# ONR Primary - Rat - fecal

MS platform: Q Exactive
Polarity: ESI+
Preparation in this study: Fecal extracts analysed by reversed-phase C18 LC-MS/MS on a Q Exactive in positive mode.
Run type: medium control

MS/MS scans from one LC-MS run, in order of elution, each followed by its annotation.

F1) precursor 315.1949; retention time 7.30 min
• 109.1012, int 353 [C8H13+]
• 123.1167, int 356 [C9H15+ (loss of C11H12O3)]
• 133.1014, int 132 [C10H13+ (loss of C10H14O3)]
• 147.1171, int 165 [C11H15+ (loss of C9H12O3)]
• 187.1117, int 1000 [C13H15O+ (loss of C7H12O2)]
• 213.1280, int 78 [C15H17O+ (loss of C5H10O2)]
• 227.1440, int 88
• 255.2108, int 332
• 269.1904, int 87 [C19H25O+ (loss of CH2O2)]
• 315.1962, int 747 [precursor]
Result: Ion formula C20H27O3+; adduct and structure open. (p = 1.00)

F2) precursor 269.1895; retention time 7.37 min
• 81.0700, int 102 [C6H9+ (loss of C13H16O)]
• 95.0860, int 72 [C7H11+ (loss of C12H14O)]
• 162.9306, int 55
• 213.1276, int 98 [C15H17O+ (loss of C4H8)]
• 227.1420, int 90 [C16H19O+ (loss of C3H6)]
• 239.7839, int 64
• 249.7334, int 61
• 254.1661, int 230 [C18H22O+•]
• 269.1898, int 1000 [precursor]
Result: Ion formula C19H25O+; adduct and structure open. (p = 0.92).
Possible structures for C19H24O [M+H]+ (probability): 0.13 CC1CCCC2(C)C1=CC(=O)c1cc(C(C)C)ccc12; 0.07 CC12CCC3C(=CC=C4CCCCC43C)C1=CC(=O)C2; 0.80 something else

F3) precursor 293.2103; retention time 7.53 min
• 67.0546, int 219 [C5H7+]
• 81.0701, int 292 [C6H9+]
• 93.0701, int 114 [C7H9+]
• 95.0492, int 269 [C6H7O+ (loss of C12H22O2)]
• 95.0854, int 256 [C7H11+ (loss of C11H18O3)]
• 151.1119, int 850 [C10H15O+ (loss of C8H14O2)]
• 163.1121, int 111 [C11H15O+ (loss of C7H14O2)]
• 223.1321, int 96 [C13H19O3+ (loss of C5H10)]
• 275.1999, int 120 [C18H27O2+ (loss of H2O)]
• 293.2109, int 1000 [precursor]
Result: Ion formula C18H29O3+; adduct and structure open. (p = 1.00)

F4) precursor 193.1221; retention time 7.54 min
• 58.0656, int 158
• 105.0697, int 117 [C8H9+ (loss of C4H8O2)]
• 119.0856, int 83 [C9H11+ (loss of C3H6O2)]
• 135.0440, int 437 [C8H7O2+ (loss of C4H10)]
• 146.9740, int 46
• 147.1168, int 1000 [C11H15+ (loss of CH2O2)]
• 165.1275, int 49 [C11H17O+ (loss of CO)]
• 169.9911, int 74
• 193.1222, int 248 [precursor]
Result: C12H17O2+; most likely C12H16O2 as [M+H]+. No structure assigned. (p = 0.95).
Possible structures for C12H16O2 [M+H]+ (probability): 0.20 Senkyunolide A, CCCCC1OC(=O)C2=C1CCC=C2; 0.08 5-methyl-2-oxatricyclo[6.3.1.04,12]dodec-7-en-3-one, CC1CC=C2CCCC3OC(=O)C1C23; 0.03 CCC1(C)C2OC(=O)C3C=CCCC321; 0.69 something else

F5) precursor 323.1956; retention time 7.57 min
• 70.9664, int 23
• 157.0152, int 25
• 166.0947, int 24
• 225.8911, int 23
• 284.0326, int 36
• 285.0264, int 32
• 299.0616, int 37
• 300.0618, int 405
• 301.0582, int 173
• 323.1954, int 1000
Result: No annotation.

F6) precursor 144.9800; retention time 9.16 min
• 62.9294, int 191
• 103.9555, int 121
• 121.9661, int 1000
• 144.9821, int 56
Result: Unknown.

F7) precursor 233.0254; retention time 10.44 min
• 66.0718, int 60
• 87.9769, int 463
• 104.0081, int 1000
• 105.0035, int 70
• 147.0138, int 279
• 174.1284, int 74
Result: Not annotated.

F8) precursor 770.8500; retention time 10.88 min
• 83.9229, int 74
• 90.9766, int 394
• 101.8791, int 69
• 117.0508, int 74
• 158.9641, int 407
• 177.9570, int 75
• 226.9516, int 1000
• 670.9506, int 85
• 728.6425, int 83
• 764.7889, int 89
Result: Not annotated.

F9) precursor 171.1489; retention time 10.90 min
• 72.0447, int 490 [C3H6NO+ (loss of C6H13N)]
• 83.0854, int 115 [C6H11+ (loss of C3H8N2O)]
• 89.0710, int 724 [C3H9N2O+ (loss of C6H10)]
• 171.1491, int 1000 [precursor]
Result: C9H19N2O+; most likely C9H18N2O as [M+H]+. No structure assigned. (p = 0.90).
Possible structures for C9H18N2O [M+H]+ (probability): 0.28 3-Cyclohexyl-1,1-dimethylurea, CN(C)C(=O)NC1CCCCC1; 0.72 something else

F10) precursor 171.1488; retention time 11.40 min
• 72.0447, int 566 [C3H6NO+ (loss of C6H13N)]
• 83.0856, int 114 [C6H11+ (loss of C3H8N2O)]
• 89.0709, int 798 [C3H9N2O+ (loss of C6H10)]
• 171.1491, int 1000 [precursor]
Result: C9H19N2O+; most likely C9H18N2O as [M+H]+. No structure assigned. (p = 0.91).
Possible structures for C9H18N2O [M+H]+ (probability): 0.28 3-Cyclohexyl-1,1-dimethylurea, CN(C)C(=O)NC1CCCCC1; 0.72 something else

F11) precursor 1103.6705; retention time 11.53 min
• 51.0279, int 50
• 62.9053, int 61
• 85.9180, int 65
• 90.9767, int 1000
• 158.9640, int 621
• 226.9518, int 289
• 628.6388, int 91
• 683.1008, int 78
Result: Unknown.

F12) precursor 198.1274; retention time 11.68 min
• 74.0967, int 203
• 91.0542, int 1000 [C7H7+ (loss of C7H9N)]
• 100.0759, int 94
• 158.1548, int 83
• 198.1285, int 116 [precursor]
Result: Ion formula C14H16N+; adduct and structure open. Class: Benzene and substituted derivatives. (p = 1.00)
